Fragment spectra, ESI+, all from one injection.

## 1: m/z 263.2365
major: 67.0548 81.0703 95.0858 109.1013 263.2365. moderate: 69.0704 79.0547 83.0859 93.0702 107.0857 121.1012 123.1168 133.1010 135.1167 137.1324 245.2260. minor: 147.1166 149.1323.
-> The ion is C18H31O+. Likely class: Fatty Acyls. Observed at 5.8 min.
Peak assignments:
- 263.2365 precursor
- 245.2260 C18H29+ loss of H2O
- 149.1323 C11H17+
- 147.1166 C11H15+
- 137.1324 C10H17+
- 135.1167 C10H15+
- 133.1010 C10H13+
- 123.1168 C9H15+
- 121.1012 C9H13+
- 109.1013 C8H13+
- 107.0857 C8H11+
- 95.0858 C7H11+
- 93.0702 C7H9+
- 83.0859 C6H11+
- 81.0703 C6H9+
- 79.0547 C6H7+
- 69.0704 C5H9+
- 67.0548 C5H7+

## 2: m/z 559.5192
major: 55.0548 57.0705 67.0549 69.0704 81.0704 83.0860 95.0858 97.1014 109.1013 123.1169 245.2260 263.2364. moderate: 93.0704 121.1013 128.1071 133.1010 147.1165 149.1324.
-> The ion is C36H67N2O2+. Observed at 5.8 min.
Peak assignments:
- 263.2364 C18H31O+
- 245.2260 C18H29+
- 149.1324 C11H17+
- 147.1165 C11H15+
- 133.1010 C10H13+
- 128.1071 C7H14NO+
- 123.1169 C9H15+
- 121.1013 C9H13+
- 109.1013 C8H13+
- 97.1014 C7H13+
- 95.0858 C7H11+
- 93.0704 C7H9+
- 83.0860 C6H11+
- 81.0704 C6H9+
- 69.0704 C5H9+
- 67.0549 C5H7+
- 57.0705 C4H9+
- 55.0548 C4H7+

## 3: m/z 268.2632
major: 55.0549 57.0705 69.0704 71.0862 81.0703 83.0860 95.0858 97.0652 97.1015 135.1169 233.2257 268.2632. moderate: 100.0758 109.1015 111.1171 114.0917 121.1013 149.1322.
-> The ion is C17H34NO+. Likely class: Fatty Acyls. Observed at 5.9 min.
Peak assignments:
- 268.2632 precursor
- 233.2257 C17H29+ loss of H2O + NH3
- 135.1169 C10H15+
- 121.1013 C9H13+
- 114.0917 C6H12NO+
- 111.1171 C8H15+
- 109.1015 C8H13+
- 100.0758 C5H10NO+
- 97.1015 C7H13+
- 97.0652 C6H9O+
- 95.0858 C7H11+
- 83.0860 C6H11+
- 81.0703 C6H9+
- 71.0862 C5H11+
- 69.0704 C5H9+
- 57.0705 C4H9+
- 55.0549 C4H7+

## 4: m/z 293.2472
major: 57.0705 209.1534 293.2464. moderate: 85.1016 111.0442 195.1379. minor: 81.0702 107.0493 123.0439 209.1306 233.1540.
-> Likely formula C19H32O2 ([M+H]+, ion C19H33O2+). Likely class: Phenols. Observed at 5.9 min.
Possible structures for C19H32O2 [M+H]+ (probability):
- 0.30 2-hexyl-5-heptylresorcinol, CCCCCCCc1cc(O)c(CCCCCC)c(O)c1
- 0.07 CCCCCCCc1c(O)cc(CCCC(C)C)cc1O (in silico)
- 0.63 something else
Peak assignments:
- 293.2464 precursor
- 209.1534 C13H21O2+ loss of C6H12
- 195.1379 C12H19O2+ loss of C7H14
- 123.0439 C7H7O2+
- 111.0442 C6H7O2+
- 107.0493 C7H7O+
- 85.1016 C6H13+
- 57.0705 C4H9+

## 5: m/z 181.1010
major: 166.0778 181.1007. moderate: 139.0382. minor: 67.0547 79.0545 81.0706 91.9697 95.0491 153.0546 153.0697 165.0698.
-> The ion is C14H13+. Observed at 5.9 min.
Peak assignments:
- 181.1007 precursor
- 166.0778 C13H10+•
- 165.0698 C13H9+ loss of CH4
- 153.0697 C12H9+ loss of C2H4
- 81.0706 C6H9+
- 79.0545 C6H7+
- 67.0547 C5H7+

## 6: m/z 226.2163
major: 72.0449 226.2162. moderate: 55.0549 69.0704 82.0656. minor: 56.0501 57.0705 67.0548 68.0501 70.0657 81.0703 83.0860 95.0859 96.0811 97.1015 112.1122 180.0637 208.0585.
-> Likely formula C14H27NO ([M+H]+, ion C14H28NO+). Observed at 5.9 min.
Possible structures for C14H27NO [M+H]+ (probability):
- 0.12 CCCCCCCCCCCC=CC=NO (in silico)
- 0.88 something else
Peak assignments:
- 226.2162 precursor
- 97.1015 C7H13+
- 96.0811 C6H10N+
- 95.0859 C7H11+
- 83.0860 C6H11+
- 82.0656 C5H8N+
- 81.0703 C6H9+
- 72.0449 C3H6NO+
- 69.0704 C5H9+
- 68.0501 C4H6N+
- 67.0548 C5H7+
- 57.0705 C4H9+
- 56.0501 C3H6N+
- 55.0549 C4H7+

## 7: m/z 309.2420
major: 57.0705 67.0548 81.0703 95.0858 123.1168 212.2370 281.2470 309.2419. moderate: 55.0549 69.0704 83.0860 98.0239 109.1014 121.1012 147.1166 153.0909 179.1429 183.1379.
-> Level 3: related to the [M+H-2H2O]+ ion of 8-hydroxy-8-(3-octyloxiran-2-yl)octanoic acid, CCCCCCCCC1OC1C(O)CCCCCCC(=O)O, with +CH2O (+30.0106 Da). Ion formula C19H33O3+. Treat the relationship as a lead only. Observed at 5.9 min.
Peak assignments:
- 309.2419 precursor
- 179.1429 C12H19O+
- 153.0909 C9H13O2+
- 147.1166 C11H15+
- 123.1168 C9H15+
- 121.1012 C9H13+
- 109.1014 C8H13+
- 95.0858 C7H11+
- 83.0860 C6H11+
- 81.0703 C6H9+
- 69.0704 C5H9+
- 67.0548 C5H7+
- 57.0705 C4H9+
- 55.0549 C4H7+

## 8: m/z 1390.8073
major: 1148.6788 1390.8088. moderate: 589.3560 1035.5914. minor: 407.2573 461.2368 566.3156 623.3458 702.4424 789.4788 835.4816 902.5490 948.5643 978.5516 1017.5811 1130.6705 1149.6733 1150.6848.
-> Unassigned. Observed at 5.9 min.

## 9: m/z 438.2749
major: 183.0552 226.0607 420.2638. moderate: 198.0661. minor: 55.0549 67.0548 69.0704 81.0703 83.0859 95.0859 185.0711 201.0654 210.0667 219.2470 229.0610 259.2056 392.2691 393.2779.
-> Best ion formula, uncertain: C26H36N3O3+. Observed at 5.9 min.
Peak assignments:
- 420.2638 C26H34N3O2+ loss of H2O
- 392.2691 C25H34N3O+ loss of CH2O2
- 259.2056 C18H27O+
- 226.0607 C12H8N3O2+
- 201.0654 C11H9N2O2+
- 198.0661 C11H8N3O+
- 185.0711 C11H9N2O+
- 183.0552 C11H7N2O+
- 69.0704 C5H9+
- 67.0548 C5H7+
- 55.0549 C4H7+

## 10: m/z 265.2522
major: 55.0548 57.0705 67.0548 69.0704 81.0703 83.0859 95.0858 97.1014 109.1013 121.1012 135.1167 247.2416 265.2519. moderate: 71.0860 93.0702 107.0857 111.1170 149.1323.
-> The ion is C18H33O+. Likely class: Fatty Acyls. Observed at 5.9 min.
Peak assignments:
- 265.2519 precursor
- 247.2416 C18H31+ loss of H2O
- 149.1323 C11H17+
- 135.1167 C10H15+
- 121.1012 C9H13+
- 111.1170 C8H15+
- 109.1013 C8H13+
- 107.0857 C8H11+
- 97.1014 C7H13+
- 95.0858 C7H11+
- 93.0702 C7H9+
- 83.0859 C6H11+
- 81.0703 C6H9+
- 71.0860 C5H11+
- 69.0704 C5H9+
- 67.0548 C5H7+
- 57.0705 C4H9+
- 55.0548 C4H7+

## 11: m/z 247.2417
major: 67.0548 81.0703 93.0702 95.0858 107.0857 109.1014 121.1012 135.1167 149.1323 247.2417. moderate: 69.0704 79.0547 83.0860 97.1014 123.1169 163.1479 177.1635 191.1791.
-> The ion is C18H31+. Observed at 6.0 min.
Peak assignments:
- 247.2417 precursor
- 191.1791 C14H23+ loss of C4H8
- 177.1635 C13H21+ loss of C5H10
- 163.1479 C12H19+ loss of C6H12
- 149.1323 C11H17+ loss of C7H14
- 135.1167 C10H15+
- 123.1169 C9H15+
- 121.1012 C9H13+
- 109.1014 C8H13+
- 107.0857 C8H11+
- 97.1014 C7H13+
- 95.0858 C7H11+
- 93.0702 C7H9+
- 83.0860 C6H11+
- 81.0703 C6H9+
- 79.0547 C6H7+
- 69.0704 C5H9+
- 67.0548 C5H7+

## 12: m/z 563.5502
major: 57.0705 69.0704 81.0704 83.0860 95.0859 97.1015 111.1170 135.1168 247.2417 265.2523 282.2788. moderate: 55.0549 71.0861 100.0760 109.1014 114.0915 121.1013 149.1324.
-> The ion is C36H71N2O2+. Likely class: Fatty Acyls. Observed at 6.0 min.
Peak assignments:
- 282.2788 C18H36NO+
- 265.2523 C18H33O+
- 247.2417 C18H31+
- 149.1324 C11H17+
- 135.1168 C10H15+
- 121.1013 C9H13+
- 114.0915 C6H12NO+
- 111.1170 C8H15+
- 109.1014 C8H13+
- 100.0760 C5H10NO+
- 97.1015 C7H13+
- 95.0859 C7H11+
- 83.0860 C6H11+
- 81.0704 C6H9+
- 71.0861 C5H11+
- 69.0704 C5H9+
- 57.0705 C4H9+
- 55.0549 C4H7+

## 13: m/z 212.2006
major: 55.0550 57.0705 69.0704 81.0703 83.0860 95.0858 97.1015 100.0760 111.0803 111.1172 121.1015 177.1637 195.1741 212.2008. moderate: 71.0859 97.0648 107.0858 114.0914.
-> The ion is C13H26NO+. Observed at 6.0 min.
Peak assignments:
- 212.2008 precursor
- 195.1741 C13H23O+ loss of NH3
- 177.1637 C13H21+ loss of H2O + NH3
- 114.0914 C6H12NO+ loss of C7H14
- 111.1172 C8H15+
- 111.0803 C7H11O+
- 107.0858 C8H11+
- 100.0760 C5H10NO+
- 97.1015 C7H13+
- 97.0648 C6H9O+
- 95.0858 C7H11+
- 83.0860 C6H11+
- 81.0703 C6H9+
- 71.0859 C5H11+
- 69.0704 C5H9+
- 57.0705 C4H9+
- 55.0550 C4H7+

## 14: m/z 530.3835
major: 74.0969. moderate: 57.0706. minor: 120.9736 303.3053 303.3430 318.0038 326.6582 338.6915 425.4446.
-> The ion is C32H52NO5+. Observed at 6.0 min.
Peak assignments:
- 303.3053 C22H39+
- 74.0969 C4H12N+
- 57.0706 C4H9+

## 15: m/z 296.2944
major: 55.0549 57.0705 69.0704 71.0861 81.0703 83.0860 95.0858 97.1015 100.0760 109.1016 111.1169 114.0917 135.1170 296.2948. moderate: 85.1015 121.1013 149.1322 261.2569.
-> The ion is C19H38NO+. Likely class: Fatty Acyls. Observed at 6.0 min.
Peak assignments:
- 296.2948 precursor
- 149.1322 C11H17+
- 135.1170 C10H15+
- 121.1013 C9H13+
- 114.0917 C6H12NO+
- 111.1169 C8H15+
- 109.1016 C8H13+
- 100.0760 C5H10NO+
- 97.1015 C7H13+
- 95.0858 C7H11+
- 85.1015 C6H13+
- 83.0860 C6H11+
- 81.0703 C6H9+
- 71.0861 C5H11+
- 69.0704 C5H9+
- 57.0705 C4H9+
- 55.0549 C4H7+

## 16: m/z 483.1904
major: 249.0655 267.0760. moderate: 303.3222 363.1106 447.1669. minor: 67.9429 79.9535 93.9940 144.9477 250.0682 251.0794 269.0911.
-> Not annotated. Observed at 6.2 min.

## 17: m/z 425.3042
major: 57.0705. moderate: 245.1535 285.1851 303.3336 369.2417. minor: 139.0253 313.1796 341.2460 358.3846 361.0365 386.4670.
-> The ion is C28H41O3+. Observed at 6.2 min.
Peak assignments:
- 313.1796 C20H25O3+
- 285.1851 C19H25O2+
- 245.1535 C16H21O2+
- 57.0705 C4H9+

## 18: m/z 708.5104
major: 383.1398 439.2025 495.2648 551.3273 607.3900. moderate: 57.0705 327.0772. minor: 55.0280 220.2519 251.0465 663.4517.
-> Unassigned. Observed at 6.2 min.

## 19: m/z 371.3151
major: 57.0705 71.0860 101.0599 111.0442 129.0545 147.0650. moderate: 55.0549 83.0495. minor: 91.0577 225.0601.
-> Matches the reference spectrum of Di(2-ethylhexyl) adipate. Formula C22H42O4, ion [M+H]+, structure CCCCC(CC)COC(=O)CCCCC(=O)OCC(CC)CCCC. Belongs to Fatty Acyls. Observed at 6.3 min.
Peak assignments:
- 147.0650 C6H11O4+
- 129.0545 C6H9O3+
- 111.0442 C6H7O2+
- 101.0599 C5H9O2+
- 83.0495 C5H7O+
- 71.0860 C5H11+
- 57.0705 C4H9+ from *CCCC
- 55.0549 C4H7+

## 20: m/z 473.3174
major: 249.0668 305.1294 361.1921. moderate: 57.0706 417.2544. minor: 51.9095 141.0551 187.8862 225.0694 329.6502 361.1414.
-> Likely formula C29H45O3P ([M+H]+, ion C29H46O3P+). Likely class: Benzene and substituted derivatives. Observed at 6.3 min.
Possible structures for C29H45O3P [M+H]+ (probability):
- 0.25 CC(C)(C)c1ccc(OP(C)(=O)Oc2ccc(C(C)(C)C)cc2C(C)(C)C)c(C(C)(C)C)c1
- 0.14 bis(2,4-ditert-butylphenyl) methyl phosphite, COP(Oc1ccc(C(C)(C)C)cc1C(C)(C)C)Oc1ccc(C(C)(C)C)cc1C(C)(C)C
- 0.11 Cc1cc(C(C)(C)C)c(OP(O)Oc2ccc(C(C)(C)C)cc2C(C)(C)C)c(C(C)(C)C)c1
- 0.50 something else
Peak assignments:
- 361.1921 C21H30O3P+
- 249.0668 C13H14O3P+
- 57.0706 C4H9+

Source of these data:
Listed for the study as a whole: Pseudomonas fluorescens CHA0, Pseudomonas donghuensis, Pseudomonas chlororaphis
Instrument: Q Exactive HF
Preparation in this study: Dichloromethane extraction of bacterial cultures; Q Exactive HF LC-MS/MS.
Sample metadata: extract: dichloromethane
Title: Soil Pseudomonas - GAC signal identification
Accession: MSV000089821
